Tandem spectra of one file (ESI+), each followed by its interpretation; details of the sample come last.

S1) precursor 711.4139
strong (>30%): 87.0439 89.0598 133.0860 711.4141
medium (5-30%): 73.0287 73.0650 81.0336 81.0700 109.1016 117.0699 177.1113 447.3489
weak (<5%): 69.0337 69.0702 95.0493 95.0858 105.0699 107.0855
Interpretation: C32H64NaO15+; most likely C32H64O15 as [M+Na]+. No structure assigned. Another ion of the same compound would help confirm this. It comes off at 4.7 min.

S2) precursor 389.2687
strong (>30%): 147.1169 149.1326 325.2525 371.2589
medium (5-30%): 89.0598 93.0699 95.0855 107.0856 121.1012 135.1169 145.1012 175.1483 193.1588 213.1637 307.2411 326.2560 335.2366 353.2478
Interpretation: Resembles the [M+H-H2O]+ spectrum of Deoxycholic acid (CC(CCC(=O)O)C1CCC2C3CCC4CC(O)CCC4(C)C3CC(O)C12C, m/z 375.2894); the precursor differs by +O -H2. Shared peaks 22, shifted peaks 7. Ion formula C24H37O4+. The link is tentative. It comes off at 5.5 min.

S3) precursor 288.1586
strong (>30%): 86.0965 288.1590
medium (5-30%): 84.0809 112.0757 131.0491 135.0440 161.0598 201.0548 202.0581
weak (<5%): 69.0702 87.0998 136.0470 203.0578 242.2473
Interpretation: C17H22NO3+; most likely C17H21NO3 as [M+H]+. No structure assigned. Class: Benzodioxoles. It comes off at 5.3 min.
Possible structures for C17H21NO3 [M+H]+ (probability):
  5-(1,3-benzodioxol-5-yl)-1-piperidin-1-ylpent-4-en-1-one, O=C(CCC=Cc1ccc2c(c1)OCO2)N1CCCCC1 (in silico) (0.16)
  not listed (0.84)

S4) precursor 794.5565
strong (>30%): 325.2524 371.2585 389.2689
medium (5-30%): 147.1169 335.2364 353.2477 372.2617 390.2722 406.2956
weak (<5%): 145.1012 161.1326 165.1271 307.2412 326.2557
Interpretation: C48H76NO8+; most likely C24H36O4 as [2M+NH4]+. No structure assigned. Class: Steroids and steroid derivatives. Another ion of the same compound would help confirm this. It comes off at 5.5 min.

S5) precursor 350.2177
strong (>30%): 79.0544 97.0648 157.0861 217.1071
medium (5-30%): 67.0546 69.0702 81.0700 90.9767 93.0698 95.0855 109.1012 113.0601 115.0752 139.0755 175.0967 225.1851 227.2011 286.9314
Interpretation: C16H32NO7+; most likely C16H28O7 as [M+NH4]+. No structure assigned. It comes off at 5.0 min.

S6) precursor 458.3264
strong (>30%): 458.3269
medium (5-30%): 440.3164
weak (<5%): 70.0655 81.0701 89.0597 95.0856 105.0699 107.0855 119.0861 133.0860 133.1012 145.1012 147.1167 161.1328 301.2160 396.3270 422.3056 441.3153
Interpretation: The ion is C28H44NO4+. It comes off at 5.8 min.

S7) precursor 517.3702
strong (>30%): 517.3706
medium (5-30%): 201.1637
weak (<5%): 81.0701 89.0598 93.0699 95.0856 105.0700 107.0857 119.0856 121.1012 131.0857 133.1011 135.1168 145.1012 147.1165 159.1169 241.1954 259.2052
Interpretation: C26H54NaO8+; most likely C26H54O8 as [M+Na]+. No structure assigned. Class: Organooxygen compounds. Another ion of the same compound would help confirm this. It comes off at 6.0 min.

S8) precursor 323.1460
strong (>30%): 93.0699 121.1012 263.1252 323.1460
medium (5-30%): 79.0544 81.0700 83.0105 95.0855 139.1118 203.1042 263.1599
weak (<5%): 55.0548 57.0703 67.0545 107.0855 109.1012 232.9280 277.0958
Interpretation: C15H24NaO6+; most likely C15H24O6 as [M+Na]+. No structure assigned. It comes off at 5.0 min.

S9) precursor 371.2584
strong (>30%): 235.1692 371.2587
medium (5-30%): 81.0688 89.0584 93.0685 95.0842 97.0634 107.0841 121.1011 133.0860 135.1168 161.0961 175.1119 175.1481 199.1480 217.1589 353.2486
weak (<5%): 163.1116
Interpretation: Level 3: C24H34O3 | [M+H]+ | CC(CCC(=O)O)C1CCC2C3=CC=C4CC(=O)CCC4(C)C3CCC21C or isomer. It comes off at 6.3 min.

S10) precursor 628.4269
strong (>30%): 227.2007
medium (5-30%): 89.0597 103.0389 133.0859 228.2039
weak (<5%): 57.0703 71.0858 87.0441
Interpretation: C30H62NO12+; most likely C30H58O12 as [M+NH4]+. No structure assigned. Class: Carboxylic acids and derivatives. It comes off at 6.6 min.
Possible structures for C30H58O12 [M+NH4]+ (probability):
  CCCCCCCCCCCC(=O)OCCOCCOCCOCCOCCOCCOCCOCCOCC(=O)O (0.45)
  CCCCCCCCCCCC(=O)OCCOC(=O)COCCOCCOCCOCCOCCOCCOCCO (in silico) (0.06)
  not listed (0.49)

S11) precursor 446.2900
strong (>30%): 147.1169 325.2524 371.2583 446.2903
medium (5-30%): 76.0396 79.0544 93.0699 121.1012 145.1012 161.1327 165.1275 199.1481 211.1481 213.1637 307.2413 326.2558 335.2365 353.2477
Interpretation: C26H40NO5+; most likely C26H39NO5 as [M+H]+. No structure assigned. Class: Steroids and steroid derivatives. It comes off at 4.8 min.

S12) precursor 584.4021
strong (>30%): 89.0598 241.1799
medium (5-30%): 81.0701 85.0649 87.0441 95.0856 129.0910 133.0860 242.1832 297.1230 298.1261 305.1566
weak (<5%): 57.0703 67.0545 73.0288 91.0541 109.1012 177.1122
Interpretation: C28H58NO11+; most likely C28H54O11 as [M+NH4]+. No structure assigned. It comes off at 5.1 min.

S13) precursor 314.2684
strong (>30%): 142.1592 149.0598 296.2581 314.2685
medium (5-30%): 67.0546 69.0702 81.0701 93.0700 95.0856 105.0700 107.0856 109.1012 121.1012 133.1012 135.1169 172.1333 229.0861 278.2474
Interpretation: C18H36NO3+; most likely C18H35NO3 as [M+H]+. No structure assigned. It comes off at 5.0 min.

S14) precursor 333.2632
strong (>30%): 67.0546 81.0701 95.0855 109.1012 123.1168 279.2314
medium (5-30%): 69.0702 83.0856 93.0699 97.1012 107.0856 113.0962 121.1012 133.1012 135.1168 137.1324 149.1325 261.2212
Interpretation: C18H37O5+; most likely C18H36O5 as [M+H]+. No structure assigned. Class: Fatty Acyls. It comes off at 4.6 min.
Possible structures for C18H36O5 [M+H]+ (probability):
  CCCCCC(O)C(O)CC(O)CCCCCCCCC(=O)O (in silico) (0.05)
  9,10,13-trihydroxystearic acid, CCCCCC(O)CCC(O)C(O)CCCCCCCC(=O)O (0.04)
  9,12,13-trihydroxyoctadecanoic acid, CCCCCC(O)C(O)CCC(O)CCCCCCCC(=O)O (in silico) (0.03)
  not listed (0.88)

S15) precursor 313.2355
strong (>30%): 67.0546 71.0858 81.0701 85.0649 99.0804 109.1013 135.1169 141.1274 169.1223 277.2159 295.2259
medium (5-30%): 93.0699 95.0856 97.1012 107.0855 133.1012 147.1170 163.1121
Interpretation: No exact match. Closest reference: FA 18:2;O ([M+H]+ 297.2424), shifted by +15.9949 (+O). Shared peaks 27, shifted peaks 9. Formula C18H32O4, [M+H]+. Probably an extra oxygen (hydroxylated or oxidized form); the site is not known. The formula is firmer than the structure. It comes off at 4.8 min.

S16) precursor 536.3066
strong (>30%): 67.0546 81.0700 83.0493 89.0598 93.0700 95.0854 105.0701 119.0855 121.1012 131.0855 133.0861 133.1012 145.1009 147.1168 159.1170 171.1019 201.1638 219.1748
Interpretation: C25H46NO11+; most likely C25H42O11 as [M+NH4]+. No structure assigned. It comes off at 5.1 min.

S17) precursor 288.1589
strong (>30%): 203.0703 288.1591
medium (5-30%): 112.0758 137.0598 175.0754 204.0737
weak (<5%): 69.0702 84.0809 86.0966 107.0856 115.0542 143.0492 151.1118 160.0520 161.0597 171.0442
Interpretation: The ion is C17H22NO3+. Class: Phenols. It comes off at 4.6 min.

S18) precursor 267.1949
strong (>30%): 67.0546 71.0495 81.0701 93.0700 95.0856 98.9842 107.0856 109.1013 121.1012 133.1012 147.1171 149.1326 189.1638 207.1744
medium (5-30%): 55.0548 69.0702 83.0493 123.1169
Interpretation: The ion is C16H27O3+. It comes off at 5.8 min.

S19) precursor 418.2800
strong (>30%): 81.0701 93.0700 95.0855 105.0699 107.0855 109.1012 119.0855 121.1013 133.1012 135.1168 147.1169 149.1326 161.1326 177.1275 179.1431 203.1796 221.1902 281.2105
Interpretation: C21H40NO7+; most likely C21H36O7 as [M+NH4]+. No structure assigned. It comes off at 5.9 min.

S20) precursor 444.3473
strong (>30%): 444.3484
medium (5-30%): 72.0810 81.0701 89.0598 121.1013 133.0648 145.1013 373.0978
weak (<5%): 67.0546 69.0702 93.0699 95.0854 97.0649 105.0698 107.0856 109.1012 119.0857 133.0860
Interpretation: The ion is C28H46NO3+. It comes off at 5.0 min.

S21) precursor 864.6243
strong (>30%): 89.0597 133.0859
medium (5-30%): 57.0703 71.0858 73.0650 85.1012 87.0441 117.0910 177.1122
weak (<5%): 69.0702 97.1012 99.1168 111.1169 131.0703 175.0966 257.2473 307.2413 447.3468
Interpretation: C42H90NO16+; most likely C42H86O16 as [M+NH4]+. No structure assigned. Class: Organooxygen compounds. It comes off at 6.9 min.
Possible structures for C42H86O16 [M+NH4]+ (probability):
  CCCCCCCCCCCCOCCOCCOCCOCCOCCOCCOCCOCCOCCOCCOCCOCCOCCOCCOCCO (0.30)
  not listed (0.70)

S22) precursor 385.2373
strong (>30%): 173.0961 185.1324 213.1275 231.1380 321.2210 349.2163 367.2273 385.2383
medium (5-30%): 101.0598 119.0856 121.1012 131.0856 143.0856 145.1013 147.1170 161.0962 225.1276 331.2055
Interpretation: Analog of Canrenoic acid (CC12CCC(=O)C=C1C=CC1C2CCC2(C)C1CCC2(O)CCC(=O)O); mass difference +26.0157, +C2H2. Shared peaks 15, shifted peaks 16. Formula C24H32O4, [M+H]+. The link is tentative. It comes off at 5.0 min.

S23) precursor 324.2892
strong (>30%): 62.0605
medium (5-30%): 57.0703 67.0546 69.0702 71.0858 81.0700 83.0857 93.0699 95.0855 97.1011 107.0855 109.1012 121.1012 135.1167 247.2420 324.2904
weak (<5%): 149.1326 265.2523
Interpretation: Lipid NAE 18:2 (C20H37NO2, [M+H]+); chains and positions are not fixed. It comes off at 6.9 min.

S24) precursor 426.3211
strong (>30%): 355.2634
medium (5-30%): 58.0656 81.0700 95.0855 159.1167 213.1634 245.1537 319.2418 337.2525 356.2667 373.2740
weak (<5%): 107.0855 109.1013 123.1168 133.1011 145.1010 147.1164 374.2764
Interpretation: The ion is C24H44NO5+. Class: Steroids and steroid derivatives. It comes off at 4.9 min.

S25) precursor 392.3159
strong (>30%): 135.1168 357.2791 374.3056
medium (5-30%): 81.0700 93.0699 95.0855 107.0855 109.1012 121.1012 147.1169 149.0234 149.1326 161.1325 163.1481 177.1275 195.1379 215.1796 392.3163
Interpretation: The ion is C24H42NO3+. Class: Steroids and steroid derivatives. It comes off at 5.0 min.

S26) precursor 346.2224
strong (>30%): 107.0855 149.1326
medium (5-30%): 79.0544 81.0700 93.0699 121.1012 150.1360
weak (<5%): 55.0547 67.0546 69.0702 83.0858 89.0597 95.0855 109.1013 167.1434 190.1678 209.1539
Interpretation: C17H32NO6+; most likely C17H28O6 as [M+NH4]+. No structure assigned. It comes off at 5.6 min.

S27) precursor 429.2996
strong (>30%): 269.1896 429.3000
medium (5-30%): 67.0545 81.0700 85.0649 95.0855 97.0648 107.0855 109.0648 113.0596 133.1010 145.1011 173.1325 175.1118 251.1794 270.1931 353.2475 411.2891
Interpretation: The ion is C27H41O4+. It comes off at 6.4 min.

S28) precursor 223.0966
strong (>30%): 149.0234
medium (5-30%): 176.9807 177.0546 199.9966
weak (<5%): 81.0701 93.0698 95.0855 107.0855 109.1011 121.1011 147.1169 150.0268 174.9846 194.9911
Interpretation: [M+H]+ of C12H14O4: Diethyl phthalate, CCOC(=O)c1ccccc1C(=O)OCC. Class: Benzene and substituted derivatives. It comes off at 4.9 min.
Possible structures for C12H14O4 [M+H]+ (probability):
  Diethyl phthalate, CCOC(=O)c1ccccc1C(=O)OCC (0.94)
  not listed (0.06)

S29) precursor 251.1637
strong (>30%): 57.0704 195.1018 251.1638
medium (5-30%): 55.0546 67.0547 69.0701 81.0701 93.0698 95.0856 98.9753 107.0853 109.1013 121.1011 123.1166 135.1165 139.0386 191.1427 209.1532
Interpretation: C15H23O3+; most likely C15H22O3 as [M+H]+. No structure assigned. It comes off at 5.6 min.
Possible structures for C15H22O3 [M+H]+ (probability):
  3,5-Di-Tert-Butyl-4-Hydroxybenzoic Acid, CC(C)(C)c1cc(C(=O)O)cc(C(C)(C)C)c1O (0.15)
  not listed (0.85)

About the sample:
Organism: Homo sapiens
Mass spectrometer: Q Exactive
Study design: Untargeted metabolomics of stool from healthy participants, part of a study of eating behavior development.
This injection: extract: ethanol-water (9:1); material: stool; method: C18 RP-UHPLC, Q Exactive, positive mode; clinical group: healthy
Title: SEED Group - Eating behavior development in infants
Tags: Metabolomics
